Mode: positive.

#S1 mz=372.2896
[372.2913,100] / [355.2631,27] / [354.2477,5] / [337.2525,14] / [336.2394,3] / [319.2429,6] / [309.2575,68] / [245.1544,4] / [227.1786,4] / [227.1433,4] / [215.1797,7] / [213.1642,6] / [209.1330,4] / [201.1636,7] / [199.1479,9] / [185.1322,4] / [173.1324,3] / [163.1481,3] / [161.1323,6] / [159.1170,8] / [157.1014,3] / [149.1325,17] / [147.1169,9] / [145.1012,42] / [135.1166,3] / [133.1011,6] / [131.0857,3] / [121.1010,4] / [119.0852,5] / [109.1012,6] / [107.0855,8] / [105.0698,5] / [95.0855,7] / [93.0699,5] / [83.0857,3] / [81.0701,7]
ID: The ion is C24H38NO2+. (p = 0.98). tR 257 s.
Fragment ions: 372.2913 = precursor; 355.2631 = C24H35O2+ loss of NH3; 337.2525 = C24H33O+ loss of H2O + NH3; 309.2575 = C23H33+ loss of CH5NO2; 245.1544 = C16H21O2+; 227.1786 = C17H23+; 227.1433 = C16H19O+; 215.1797 = C16H23+; 213.1642 = C16H21+; 201.1636 = C15H21+; 199.1479 = C15H19+; 185.1322 = C14H17+; 173.1324 = C13H17+; 163.1481 = C12H19+; 161.1323 = C12H17+; 159.1170 = C12H15+; 157.1014 = C12H13+; 149.1325 = C11H17+; 147.1169 = C11H15+; 145.1012 = C11H13+; 135.1166 = C10H15+; 133.1011 = C10H13+; 131.0857 = C10H11+; 119.0852 = C9H11+; 109.1012 = C8H13+; 107.0855 = C8H11+; 105.0698 = C8H9+; 95.0855 = C7H11+; 93.0699 = C7H9+; 83.0857 = C6H11+; 81.0701 = C6H9+

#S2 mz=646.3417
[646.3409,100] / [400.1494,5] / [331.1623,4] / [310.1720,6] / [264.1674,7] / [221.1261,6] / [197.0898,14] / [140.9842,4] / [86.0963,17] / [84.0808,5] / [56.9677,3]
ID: [M+Na]+ of C30H49N5O9: CCC(C)C1NC(=O)C2CCCN2C(=O)C(CC(C)C(=O)O)OC(=O)CCNC(=O)C(C)N(C)C(=O)C(C(C)C)N(C)C1=O, or an isomer much like it. (p = 0.95). tR 258 s.
Structure candidates for C30H49N5O9 [M+Na]+, most likely first: CCC(C)C1NC(=O)C2CCCN2C(=O)C(CC(C)C(=O)O)OC(=O)CCNC(=O)C(C)N(C)C(=O)C(C(C)C)N(C)C1=O 17%; CCC(C)C1NC(=O)C2C(C)CCN2C(=O)C(CC(=O)CO)OC(=O)CCNC(=O)C(C)N(C)C(=O)C(C(C)C)N(C)C1=O (in silico) 7%; CCC(C)C1NC(=O)C2CCCCN2C(=O)C(CC(=O)CO)OC(=O)CCNC(=O)C(C)N(C)C(=O)C(C(C)C)N(C)C1=O (in silico) 4%; something else 72%
Fragment ions: 646.3409 = precursor; 400.1494 = C20H25NaO7+•; 331.1623 = C16H24N2NaO4+; 310.1720 = C10H24N5O6+; 264.1674 = C12H23N3NaO2+; 221.1261 = C10H18N2NaO2+; 197.0898 = C7H14N2NaO3+; 86.0963 = C5H12N+; 84.0808 = C5H10N+

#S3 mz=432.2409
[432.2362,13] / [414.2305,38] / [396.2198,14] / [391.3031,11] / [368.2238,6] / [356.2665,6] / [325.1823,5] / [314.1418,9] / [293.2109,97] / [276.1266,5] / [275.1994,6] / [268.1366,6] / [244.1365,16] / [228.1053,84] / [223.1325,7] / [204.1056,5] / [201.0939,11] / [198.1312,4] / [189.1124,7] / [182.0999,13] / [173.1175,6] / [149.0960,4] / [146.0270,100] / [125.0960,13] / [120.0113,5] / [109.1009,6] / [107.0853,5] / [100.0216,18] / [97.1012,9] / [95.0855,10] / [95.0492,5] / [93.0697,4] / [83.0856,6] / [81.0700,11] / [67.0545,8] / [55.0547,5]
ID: Likely formula C21H37NO6S ([M+H]+, ion C21H38NO6S+). (p = 0.91). tR 259 s.
Structure candidates for C21H37NO6S [M+H]+, most likely first: CCCCCC(O)C(C=CC(=O)CCCCCCCC(=O)O)SCC(N)C(=O)O (in silico) 13%; CCCCCC1OC1C(CC(=O)CCCCCCCC(=O)O)SCC(N)C(=O)O (in silico) 7%; something else 80%
Fragment ions: 432.2362 = precursor; 414.2305 = C21H36NO5S+ loss of H2O; 396.2198 = C21H34NO4S+ loss of 2 H2O; 325.1823 = C18H29O3S+; 314.1418 = C15H24NO4S+; 293.2109 = C18H29O3+; 276.1266 = C12H22NO4S+; 275.1994 = C18H27O2+; 268.1366 = C14H22NO2S+; 244.1365 = C12H22NO2S+; 228.1053 = C11H18NO2S+; 223.1325 = C13H19O3+; 204.1056 = C9H18NO2S+; 201.0939 = C10H17O2S+; 198.1312 = C11H20NS+; 189.1124 = C9H17O4+; 182.0999 = C10H16NS+; 173.1175 = C9H17O3+; 149.0960 = C10H13O+; 146.0270 = C5H8NO2S+; 125.0960 = C8H13O+; 120.0113 = C3H6NO2S+; 109.1009 = C8H13+; 107.0853 = C8H11+; 100.0216 = C4H6NS+; 97.1012 = C7H13+; 95.0855 = C7H11+; 95.0492 = C6H7O+; 93.0697 = C7H9+; 83.0856 = C6H11+; 81.0700 = C6H9+; 67.0545 = C5H7+; 55.0547 = C4H7+

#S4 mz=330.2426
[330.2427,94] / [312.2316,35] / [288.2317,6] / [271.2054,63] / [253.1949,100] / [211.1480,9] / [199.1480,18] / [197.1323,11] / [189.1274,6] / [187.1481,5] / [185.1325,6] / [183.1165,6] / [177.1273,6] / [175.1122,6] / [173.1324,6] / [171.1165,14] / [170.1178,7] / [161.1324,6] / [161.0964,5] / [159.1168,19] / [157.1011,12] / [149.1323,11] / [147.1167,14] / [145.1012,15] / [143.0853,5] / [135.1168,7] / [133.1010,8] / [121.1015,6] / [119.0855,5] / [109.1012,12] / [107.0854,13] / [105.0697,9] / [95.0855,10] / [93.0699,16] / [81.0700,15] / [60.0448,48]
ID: The ion is C21H32NO2+. (p = 0.96). tR 259 s.
Fragment ions: 330.2427 = precursor; 312.2316 = C21H30NO+ loss of H2O; 288.2317 = C19H30NO+ loss of C2H2O; 271.2054 = C19H27O+ loss of C2H5NO; 253.1949 = C19H25+ loss of C2H7NO2; 211.1480 = C16H19+; 199.1480 = C15H19+; 197.1323 = C15H17+; 189.1274 = C13H17O+; 187.1481 = C14H19+; 185.1325 = C14H17+; 183.1165 = C14H15+; 177.1273 = C12H17O+; 175.1122 = C12H15O+; 173.1324 = C13H17+; 171.1165 = C13H15+; 170.1178 = C9H16NO2+; 161.1324 = C12H17+; 161.0964 = C11H13O+; 159.1168 = C12H15+; 157.1011 = C12H13+; 149.1323 = C11H17+; 147.1167 = C11H15+; 145.1012 = C11H13+; 143.0853 = C11H11+; 135.1168 = C10H15+; 133.1010 = C10H13+; 119.0855 = C9H11+; 109.1012 = C8H13+; 107.0854 = C8H11+; 105.0697 = C8H9+; 95.0855 = C7H11+; 93.0699 = C7H9+; 81.0700 = C6H9+; 60.0448 = C2H6NO+

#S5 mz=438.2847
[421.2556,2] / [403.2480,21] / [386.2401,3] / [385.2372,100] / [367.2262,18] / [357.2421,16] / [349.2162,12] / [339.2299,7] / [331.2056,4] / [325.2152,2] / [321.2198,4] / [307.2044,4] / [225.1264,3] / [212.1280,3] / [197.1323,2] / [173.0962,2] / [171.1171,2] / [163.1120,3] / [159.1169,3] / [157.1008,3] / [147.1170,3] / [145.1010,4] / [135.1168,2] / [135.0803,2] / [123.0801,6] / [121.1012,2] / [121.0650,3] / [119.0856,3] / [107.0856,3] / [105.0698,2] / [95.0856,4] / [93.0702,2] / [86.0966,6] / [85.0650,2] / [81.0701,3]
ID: The ion is C24H40NO6+. (p = 1.00). tR 259 s.
Fragment ions: 403.2480 = C24H35O5+ loss of H2O + NH3; 385.2372 = C24H33O4+ loss of 2 H2O + NH3; 367.2262 = C24H31O3+ loss of H9NO3; 357.2421 = C23H33O3+ loss of CH7NO3; 349.2162 = C24H29O2+ loss of H11NO4; 307.2044 = C22H27O+; 145.1010 = C11H13+; 123.0801 = C8H11O+

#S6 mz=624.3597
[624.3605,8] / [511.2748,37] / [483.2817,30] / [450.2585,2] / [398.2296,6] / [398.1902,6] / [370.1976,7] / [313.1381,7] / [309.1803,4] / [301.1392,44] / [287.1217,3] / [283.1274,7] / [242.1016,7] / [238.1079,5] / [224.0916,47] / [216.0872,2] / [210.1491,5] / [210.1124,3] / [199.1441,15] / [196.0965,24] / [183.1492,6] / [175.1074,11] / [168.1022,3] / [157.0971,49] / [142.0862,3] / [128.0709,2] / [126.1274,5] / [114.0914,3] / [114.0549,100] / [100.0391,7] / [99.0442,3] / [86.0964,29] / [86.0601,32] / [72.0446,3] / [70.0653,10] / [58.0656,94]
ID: [M+H]+ of 3-(1-Carboxyethyl)cyclo[D-Lac-L-Pro-L-Ile-N-methyl-L-Val-N-methyl-L-Ala-betaAla-] (C30H49N5O9); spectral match. C12CCCN1C(=O)C(CC(C)C(=O)O)OC(=O)CCNC(=O)C(C)N(C)C(=O)C(C(C)C)N(C)C(=O)C(C(C)CC)NC2=O Isomers are not excluded. tR 260 s.
Fragment ions: 624.3605 = precursor; 511.2748 = C24H39N4O8+; 483.2817 = C23H39N4O7+; 450.2585 = C23H36N3O6+; 370.1976 = C17H28N3O6+; 309.1803 = C16H25N2O4+; 301.1392 = C13H21N2O6+; 242.1016 = C11H16NO5+; 224.0916 = C11H14NO4+; 210.1491 = C12H20NO2+; 199.1441 = C10H19N2O2+; 196.0965 = C10H14NO3+; 183.1492 = C10H19N2O+; 175.1074 = C7H15N2O3+; 168.1022 = C9H14NO2+; 157.0971 = C7H13N2O2+; 126.1274 = C8H16N+; 114.0914 = C6H12NO+; 114.0549 = C5H8NO2+; 100.0391 = C4H6NO2+; 99.0442 = C5H7O2+; 86.0964 = C5H12N+; 86.0601 = C4H8NO+; 72.0446 = C3H6NO+; 70.0653 = C4H8N+; 58.0656 = C3H8N+

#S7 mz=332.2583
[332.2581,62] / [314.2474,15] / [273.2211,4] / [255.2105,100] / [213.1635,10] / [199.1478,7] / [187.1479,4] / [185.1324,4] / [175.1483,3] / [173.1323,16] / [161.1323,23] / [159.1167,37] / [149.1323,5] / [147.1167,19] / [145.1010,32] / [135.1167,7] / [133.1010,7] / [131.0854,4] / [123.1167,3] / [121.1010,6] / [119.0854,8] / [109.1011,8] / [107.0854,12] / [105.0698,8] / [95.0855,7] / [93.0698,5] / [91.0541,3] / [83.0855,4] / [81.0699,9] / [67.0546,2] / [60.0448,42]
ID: Likely formula C21H33NO2 ([M+H]+, ion C21H34NO2+). (p = 0.78). tR 261 s.
Fragment ions: 332.2581 = precursor; 314.2474 = C21H32NO+ loss of H2O; 273.2211 = C19H29O+ loss of C2H5NO; 255.2105 = C19H27+ loss of C2H7NO2; 213.1635 = C16H21+; 199.1478 = C15H19+; 185.1324 = C14H17+; 173.1323 = C13H17+; 161.1323 = C12H17+; 159.1167 = C12H15+; 149.1323 = C11H17+; 147.1167 = C11H15+; 145.1010 = C11H13+; 135.1167 = C10H15+; 133.1010 = C10H13+; 131.0854 = C10H11+; 119.0854 = C9H11+; 109.1011 = C8H13+; 107.0854 = C8H11+; 105.0698 = C8H9+; 95.0855 = C7H11+; 93.0698 = C7H9+; 81.0699 = C6H9+; 60.0448 = C2H6NO+

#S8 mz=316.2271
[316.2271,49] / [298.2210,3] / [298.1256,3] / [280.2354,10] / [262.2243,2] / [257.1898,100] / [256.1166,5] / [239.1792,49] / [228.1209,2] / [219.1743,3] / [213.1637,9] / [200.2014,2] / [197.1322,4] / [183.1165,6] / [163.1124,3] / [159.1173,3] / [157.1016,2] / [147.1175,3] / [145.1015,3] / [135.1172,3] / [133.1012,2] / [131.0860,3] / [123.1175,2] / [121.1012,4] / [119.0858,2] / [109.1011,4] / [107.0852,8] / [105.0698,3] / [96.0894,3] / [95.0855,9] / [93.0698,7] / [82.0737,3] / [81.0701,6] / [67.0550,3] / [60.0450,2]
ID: The ion is C20H30NO2+. (p = 0.95). tR 262 s.
Fragment ions: 316.2271 = precursor; 257.1898 = C18H25O+ loss of C2H5NO; 239.1792 = C18H23+ loss of C2H7NO2; 213.1637 = C16H21+; 183.1165 = C14H15+; 109.1011 = C8H13+; 107.0852 = C8H11+; 95.0855 = C7H11+; 93.0698 = C7H9+; 81.0701 = C6H9+

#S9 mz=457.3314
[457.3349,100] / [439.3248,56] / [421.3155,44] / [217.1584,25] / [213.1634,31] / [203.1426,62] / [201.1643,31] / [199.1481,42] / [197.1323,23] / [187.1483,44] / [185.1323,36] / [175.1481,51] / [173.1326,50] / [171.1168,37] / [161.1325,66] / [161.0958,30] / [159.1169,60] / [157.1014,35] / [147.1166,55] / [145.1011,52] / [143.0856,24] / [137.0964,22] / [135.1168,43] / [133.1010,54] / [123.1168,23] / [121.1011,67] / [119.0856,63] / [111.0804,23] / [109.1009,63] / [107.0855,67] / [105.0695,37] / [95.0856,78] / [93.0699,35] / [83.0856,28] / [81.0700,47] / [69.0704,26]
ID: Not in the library, but it fragments like 9-acetyl-17-hydroxy-10,14-dimethyl-20-oxahexacyclo[11.9.0.0<2,10>.0<4,9>.0<14, 19>.0<19,21>]docosane (CC(=O)C12CCCCC1CC1C3CC4OC45CC(O)CCC5(C)C3CCC12C) offset by +70.0419 = +C4H6O. So [M+H]+ of C29H44O4. The scaffold is a hypothesis. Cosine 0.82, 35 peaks. tR 262 s.
Fragment ions: 457.3349 = precursor; 217.1584 = C15H21O+; 213.1634 = C16H21+; 203.1426 = C14H19O+; 201.1643 = C15H21+; 199.1481 = C15H19+; 197.1323 = C15H17+; 187.1483 = C14H19+; 185.1323 = C14H17+; 175.1481 = C13H19+; 173.1326 = C13H17+; 171.1168 = C13H15+; 161.1325 = C12H17+; 161.0958 = C11H13O+; 159.1169 = C12H15+; 157.1014 = C12H13+; 147.1166 = C11H15+; 145.1011 = C11H13+; 143.0856 = C11H11+; 137.0964 = C9H13O+; 135.1168 = C10H15+; 133.1010 = C10H13+; 119.0856 = C9H11+; 109.1009 = C8H13+; 107.0855 = C8H11+; 105.0695 = C8H9+; 95.0856 = C7H11+; 93.0699 = C7H9+; 81.0700 = C6H9+

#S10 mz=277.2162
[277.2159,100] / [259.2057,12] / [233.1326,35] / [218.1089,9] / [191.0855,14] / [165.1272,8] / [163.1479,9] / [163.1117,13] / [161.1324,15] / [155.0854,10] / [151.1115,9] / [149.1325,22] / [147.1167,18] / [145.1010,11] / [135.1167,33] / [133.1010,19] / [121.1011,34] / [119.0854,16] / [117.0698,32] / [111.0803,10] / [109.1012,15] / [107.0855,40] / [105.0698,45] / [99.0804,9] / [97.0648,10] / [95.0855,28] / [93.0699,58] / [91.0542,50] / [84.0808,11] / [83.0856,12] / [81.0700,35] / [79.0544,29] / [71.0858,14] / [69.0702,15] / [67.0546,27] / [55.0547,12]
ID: C18H30O3, seen as [M+H-H2O]+: FA 18:3;O. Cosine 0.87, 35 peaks. tR 264 s.
Fragment ions: 277.2159 = precursor; 259.2057 = C18H27O+ loss of H2O; 165.1272 = C11H17O+; 163.1479 = C12H19+; 163.1117 = C11H15O+; 161.1324 = C12H17+; 151.1115 = C10H15O+; 149.1325 = C11H17+; 147.1167 = C11H15+; 145.1010 = C11H13+; 135.1167 = C10H15+; 133.1010 = C10H13+; 119.0854 = C9H11+; 117.0698 = C9H9+; 111.0803 = C7H11O+; 109.1012 = C8H13+; 107.0855 = C8H11+; 105.0698 = C8H9+; 99.0804 = C6H11O+; 97.0648 = C6H9O+; 95.0855 = C7H11+; 93.0699 = C7H9+; 91.0542 = C7H7+; 83.0856 = C6H11+; 81.0700 = C6H9+; 79.0544 = C6H7+; 71.0858 = C5H11+; 69.0702 = C5H9+; 67.0546 = C5H7+; 55.0547 = C4H7+

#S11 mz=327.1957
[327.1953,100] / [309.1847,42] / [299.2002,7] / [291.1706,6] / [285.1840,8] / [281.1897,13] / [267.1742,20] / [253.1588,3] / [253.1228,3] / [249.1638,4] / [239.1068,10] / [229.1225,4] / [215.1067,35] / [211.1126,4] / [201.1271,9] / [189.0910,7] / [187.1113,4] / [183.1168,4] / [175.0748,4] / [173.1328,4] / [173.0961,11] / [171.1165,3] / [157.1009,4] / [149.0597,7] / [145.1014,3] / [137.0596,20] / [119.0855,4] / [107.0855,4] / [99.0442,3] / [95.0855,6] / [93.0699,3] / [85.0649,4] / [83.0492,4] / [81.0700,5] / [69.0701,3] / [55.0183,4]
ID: The ion is C21H27O3+. (p = 0.99). tR 264 s.
Fragment ions: 327.1953 = precursor; 309.1847 = C21H25O2+ loss of H2O; 299.2002 = C20H27O2+ loss of CO; 285.1840 = C19H25O2+ loss of C2H2O; 281.1897 = C20H25O+ loss of CH2O2; 267.1742 = C19H23O+ loss of C2H4O2; 253.1588 = C18H21O+ loss of C3H6O2; 253.1228 = C17H17O2+ loss of C4H10O; 249.1638 = C19H21+ loss of C2H6O3; 239.1068 = C16H15O2+ loss of C5H12O; 229.1225 = C15H17O2+ loss of C6H10O; 215.1067 = C14H15O2+; 201.1271 = C14H17O+; 189.0910 = C12H13O2+; 187.1113 = C13H15O+; 183.1168 = C14H15+; 175.0748 = C11H11O2+; 173.1328 = C13H17+; 173.0961 = C12H13O+; 171.1165 = C13H15+; 157.1009 = C12H13+; 149.0597 = C9H9O2+; 145.1014 = C11H13+; 137.0596 = C8H9O2+; 119.0855 = C9H11+; 107.0855 = C8H11+; 99.0442 = C5H7O2+; 95.0855 = C7H11+; 93.0699 = C7H9+; 85.0649 = C5H9O+; 83.0492 = C5H7O+; 81.0700 = C6H9+; 69.0701 = C5H9+; 55.0183 = C3H3O+

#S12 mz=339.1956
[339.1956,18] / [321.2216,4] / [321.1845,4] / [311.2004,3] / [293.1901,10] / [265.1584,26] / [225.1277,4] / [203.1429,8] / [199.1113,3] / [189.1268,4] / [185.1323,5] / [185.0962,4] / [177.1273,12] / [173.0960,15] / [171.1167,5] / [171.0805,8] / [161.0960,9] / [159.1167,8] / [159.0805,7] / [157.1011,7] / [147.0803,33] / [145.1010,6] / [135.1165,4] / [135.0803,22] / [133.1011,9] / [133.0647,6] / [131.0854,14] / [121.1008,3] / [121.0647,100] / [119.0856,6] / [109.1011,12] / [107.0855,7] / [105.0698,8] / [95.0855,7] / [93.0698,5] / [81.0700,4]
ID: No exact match. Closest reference: 17alpha-Ethinylestradiol-3-methylether, C#CC1(O)CCC2C3CCc4cc(OC)ccc4C3CCC21C ([M+H]+ 311.2006), shifted by +27.9949 (+CO). Likely C22H26O3, observed as [M+H]+. The scaffold is a hypothesis. tR 264 s.
Fragment ions: 339.1956 = precursor; 321.1845 = C22H25O2+ loss of H2O; 311.2004 = C21H27O2+ loss of CO; 293.1901 = C21H25O+ loss of CH2O2; 265.1584 = C19H21O+ loss of C3H6O2; 225.1277 = C16H17O+; 199.1113 = C14H15O+; 189.1268 = C13H17O+; 185.1323 = C14H17+; 185.0962 = C13H13O+; 177.1273 = C12H17O+; 173.0960 = C12H13O+; 171.1167 = C13H15+; 171.0805 = C12H11O+; 161.0960 = C11H13O+; 159.1167 = C12H15+; 159.0805 = C11H11O+; 147.0803 = C10H11O+; 145.1010 = C11H13+; 135.1165 = C10H15+; 135.0803 = C9H11O+; 133.1011 = C10H13+; 133.0647 = C9H9O+; 131.0854 = C10H11+; 121.0647 = C8H9O+; 119.0856 = C9H11+; 109.1011 = C8H13+; 107.0855 = C8H11+; 105.0698 = C8H9+; 95.0855 = C7H11+; 93.0698 = C7H9+; 81.0700 = C6H9+

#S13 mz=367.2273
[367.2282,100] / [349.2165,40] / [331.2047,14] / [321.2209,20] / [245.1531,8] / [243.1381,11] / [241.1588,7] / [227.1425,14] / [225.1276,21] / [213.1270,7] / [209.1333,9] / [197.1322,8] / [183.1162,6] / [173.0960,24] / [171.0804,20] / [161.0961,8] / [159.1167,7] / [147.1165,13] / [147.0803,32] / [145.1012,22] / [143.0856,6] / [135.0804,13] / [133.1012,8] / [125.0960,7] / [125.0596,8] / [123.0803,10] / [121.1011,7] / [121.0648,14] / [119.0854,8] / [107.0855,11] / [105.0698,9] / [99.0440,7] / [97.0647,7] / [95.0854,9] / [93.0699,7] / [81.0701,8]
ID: Tentative composition C24H31O3+. (p = 0.57). tR 266 s.
Fragment ions: 367.2282 = precursor; 349.2165 = C24H29O2+ loss of H2O; 331.2047 = C24H27O+ loss of 2 H2O; 321.2209 = C23H29O+ loss of CH2O2; 245.1531 = C16H21O2+; 243.1381 = C16H19O2+; 241.1588 = C17H21O+; 227.1425 = C16H19O+; 225.1276 = C16H17O+; 213.1270 = C15H17O+; 209.1333 = C16H17+; 197.1322 = C15H17+; 183.1162 = C14H15+; 173.0960 = C12H13O+; 171.0804 = C12H11O+; 161.0961 = C11H13O+; 159.1167 = C12H15+; 147.1165 = C11H15+; 147.0803 = C10H11O+; 145.1012 = C11H13+; 143.0856 = C11H11+; 135.0804 = C9H11O+; 133.1012 = C10H13+; 125.0960 = C8H13O+; 125.0596 = C7H9O2+; 123.0803 = C8H11O+; 121.0648 = C8H9O+; 119.0854 = C9H11+; 107.0855 = C8H11+; 105.0698 = C8H9+; 99.0440 = C5H7O2+; 97.0647 = C6H9O+; 95.0854 = C7H11+; 93.0699 = C7H9+; 81.0701 = C6H9+

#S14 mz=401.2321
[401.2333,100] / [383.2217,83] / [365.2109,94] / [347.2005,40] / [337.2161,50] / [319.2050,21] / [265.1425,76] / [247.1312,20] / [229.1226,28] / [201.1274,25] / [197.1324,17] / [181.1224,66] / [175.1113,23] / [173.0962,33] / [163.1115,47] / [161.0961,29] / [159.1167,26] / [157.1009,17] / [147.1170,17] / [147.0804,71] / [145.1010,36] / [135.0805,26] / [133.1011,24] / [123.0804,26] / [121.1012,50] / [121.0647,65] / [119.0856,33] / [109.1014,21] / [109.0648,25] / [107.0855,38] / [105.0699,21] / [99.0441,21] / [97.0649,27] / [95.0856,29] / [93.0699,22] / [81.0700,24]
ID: The ion is C24H33O5+. (p = 1.00). tR 266 s.
Fragment ions: 401.2333 = precursor; 383.2217 = C24H31O4+ loss of H2O; 365.2109 = C24H29O3+ loss of 2 H2O; 347.2005 = C24H27O2+ loss of 3 H2O; 337.2161 = C23H29O2+ loss of CH2O2 + H2O; 319.2050 = C23H27O+ loss of CH6O4; 265.1425 = C15H21O4+; 229.1226 = C15H17O2+; 201.1274 = C14H17O+; 197.1324 = C15H17+; 181.1224 = C11H17O2+; 175.1113 = C12H15O+; 173.0962 = C12H13O+; 163.1115 = C11H15O+; 161.0961 = C11H13O+; 159.1167 = C12H15+; 157.1009 = C12H13+; 147.1170 = C11H15+; 147.0804 = C10H11O+; 145.1010 = C11H13+; 135.0805 = C9H11O+; 133.1011 = C10H13+; 123.0804 = C8H11O+; 121.0647 = C8H9O+; 119.0856 = C9H11+; 109.1014 = C8H13+; 109.0648 = C7H9O+; 107.0855 = C8H11+; 105.0699 = C8H9+; 99.0441 = C5H7O2+; 97.0649 = C6H9O+; 95.0856 = C7H11+; 93.0699 = C7H9+; 81.0700 = C6H9+

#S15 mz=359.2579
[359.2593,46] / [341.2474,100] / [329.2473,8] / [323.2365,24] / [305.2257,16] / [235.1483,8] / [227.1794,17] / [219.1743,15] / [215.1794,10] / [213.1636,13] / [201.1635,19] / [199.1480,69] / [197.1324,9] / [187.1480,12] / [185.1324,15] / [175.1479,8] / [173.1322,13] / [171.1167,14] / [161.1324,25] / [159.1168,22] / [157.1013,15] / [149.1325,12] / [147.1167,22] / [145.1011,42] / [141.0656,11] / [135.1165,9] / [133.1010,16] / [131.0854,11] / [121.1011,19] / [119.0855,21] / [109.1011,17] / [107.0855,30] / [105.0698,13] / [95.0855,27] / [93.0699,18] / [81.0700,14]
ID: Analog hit: Deoxycholic acid | CC(CCC(=O)O)C1CCC2C3CCC4CC(O)CCC4(C)C3CC(O)C12C | [M+H-H2O]+ | delta -16.0313 | -CH4. That gives C23H35O3+. Treat the relationship as a lead only. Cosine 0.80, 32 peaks. tR 268 s.
Fragment ions: 359.2593 = precursor; 341.2474 = C23H33O2+ loss of H2O; 323.2365 = C23H31O+ loss of 2 H2O; 305.2257 = C23H29+ loss of 3 H2O; 227.1794 = C17H23+; 215.1794 = C16H23+; 201.1635 = C15H21+; 199.1480 = C15H19+; 187.1480 = C14H19+; 185.1324 = C14H17+; 175.1479 = C13H19+; 173.1322 = C13H17+; 171.1167 = C13H15+; 161.1324 = C12H17+; 159.1168 = C12H15+; 157.1013 = C12H13+; 149.1325 = C11H17+; 147.1167 = C11H15+; 145.1011 = C11H13+; 135.1165 = C10H15+; 133.1010 = C10H13+; 131.0854 = C10H11+; 119.0855 = C9H11+; 109.1011 = C8H13+; 107.0855 = C8H11+; 105.0698 = C8H9+; 95.0855 = C7H11+; 93.0699 = C7H9+; 81.0700 = C6H9+

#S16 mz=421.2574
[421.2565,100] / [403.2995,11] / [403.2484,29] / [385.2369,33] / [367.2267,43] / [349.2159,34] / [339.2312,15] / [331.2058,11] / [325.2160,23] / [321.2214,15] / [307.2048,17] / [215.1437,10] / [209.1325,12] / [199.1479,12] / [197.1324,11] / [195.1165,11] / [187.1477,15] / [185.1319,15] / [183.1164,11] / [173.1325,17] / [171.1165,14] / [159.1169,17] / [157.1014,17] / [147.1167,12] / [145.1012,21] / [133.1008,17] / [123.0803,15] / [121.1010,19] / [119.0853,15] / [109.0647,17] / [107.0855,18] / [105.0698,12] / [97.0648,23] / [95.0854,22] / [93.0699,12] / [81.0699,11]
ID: The ion is C24H37O6+. (p = 1.00). tR 268 s.
Fragment ions: 421.2565 = precursor; 403.2484 = C24H35O5+ loss of H2O; 385.2369 = C24H33O4+ loss of 2 H2O; 367.2267 = C24H31O3+ loss of 3 H2O; 349.2159 = C24H29O2+ loss of H8O4; 339.2312 = C23H31O2+ loss of CH6O4; 331.2058 = C24H27O+ loss of H10O5; 325.2160 = C22H29O2+ loss of C2H8O4; 321.2214 = C23H29O+; 307.2048 = C22H27O+; 215.1437 = C15H19O+; 209.1325 = C16H17+; 199.1479 = C15H19+; 197.1324 = C15H17+; 195.1165 = C15H15+; 187.1477 = C14H19+; 185.1319 = C14H17+; 183.1164 = C14H15+; 173.1325 = C13H17+; 171.1165 = C13H15+; 159.1169 = C12H15+; 157.1014 = C12H13+; 147.1167 = C11H15+; 145.1012 = C11H13+; 133.1008 = C10H13+; 123.0803 = C8H11O+; 119.0853 = C9H11+; 109.0647 = C7H9O+; 107.0855 = C8H11+; 105.0698 = C8H9+; 97.0648 = C6H9O+; 95.0854 = C7H11+; 93.0699 = C7H9+; 81.0699 = C6H9+

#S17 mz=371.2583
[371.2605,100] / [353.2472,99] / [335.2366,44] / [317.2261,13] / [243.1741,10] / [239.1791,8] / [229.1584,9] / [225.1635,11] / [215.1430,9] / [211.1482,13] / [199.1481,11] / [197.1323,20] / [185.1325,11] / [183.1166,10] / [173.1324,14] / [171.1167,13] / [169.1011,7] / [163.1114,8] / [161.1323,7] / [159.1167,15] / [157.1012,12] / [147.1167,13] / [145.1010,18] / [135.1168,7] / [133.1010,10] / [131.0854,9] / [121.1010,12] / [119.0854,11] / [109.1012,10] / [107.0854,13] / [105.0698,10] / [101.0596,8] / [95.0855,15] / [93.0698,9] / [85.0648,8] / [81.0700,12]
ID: No annotation. tR 269 s.

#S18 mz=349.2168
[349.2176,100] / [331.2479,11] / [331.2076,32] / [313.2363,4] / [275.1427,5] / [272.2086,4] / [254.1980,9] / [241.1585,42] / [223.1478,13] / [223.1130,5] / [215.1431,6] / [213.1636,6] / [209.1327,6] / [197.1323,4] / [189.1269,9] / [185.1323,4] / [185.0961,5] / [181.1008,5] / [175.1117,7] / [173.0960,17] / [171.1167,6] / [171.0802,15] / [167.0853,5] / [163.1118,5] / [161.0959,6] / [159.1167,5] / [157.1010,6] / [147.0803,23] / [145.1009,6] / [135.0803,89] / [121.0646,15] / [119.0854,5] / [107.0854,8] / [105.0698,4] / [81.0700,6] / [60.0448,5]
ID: The ion is C24H29O2+. (p = 0.99). tR 269 s.
Structure candidates for C24H30O3 [M+H-H2O]+, most likely first: Drospirenone, CC12CCC(=O)C=C1C1CC1C1C2CCC2(C)C1C1CC1C21CCC(=O)O1 24%; something else 76%
Fragment ions: 349.2176 = precursor; 275.1427 = C20H19O+ loss of C4H10O; 241.1585 = C17H21O+; 223.1478 = C17H19+; 215.1431 = C15H19O+; 213.1636 = C16H21+; 209.1327 = C16H17+; 197.1323 = C15H17+; 189.1269 = C13H17O+; 185.1323 = C14H17+; 185.0961 = C13H13O+; 181.1008 = C14H13+; 175.1117 = C12H15O+; 173.0960 = C12H13O+; 171.1167 = C13H15+; 171.0802 = C12H11O+; 167.0853 = C13H11+; 163.1118 = C11H15O+; 161.0959 = C11H13O+; 159.1167 = C12H15+; 157.1010 = C12H13+; 147.0803 = C10H11O+; 145.1009 = C11H13+; 135.0803 = C9H11O+; 121.0646 = C8H9O+; 119.0854 = C9H11+; 107.0854 = C8H11+; 105.0698 = C8H9+; 81.0700 = C6H9+

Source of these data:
Source given for the study: environmental samples
Mass spectrometer: Q Exactive
Method: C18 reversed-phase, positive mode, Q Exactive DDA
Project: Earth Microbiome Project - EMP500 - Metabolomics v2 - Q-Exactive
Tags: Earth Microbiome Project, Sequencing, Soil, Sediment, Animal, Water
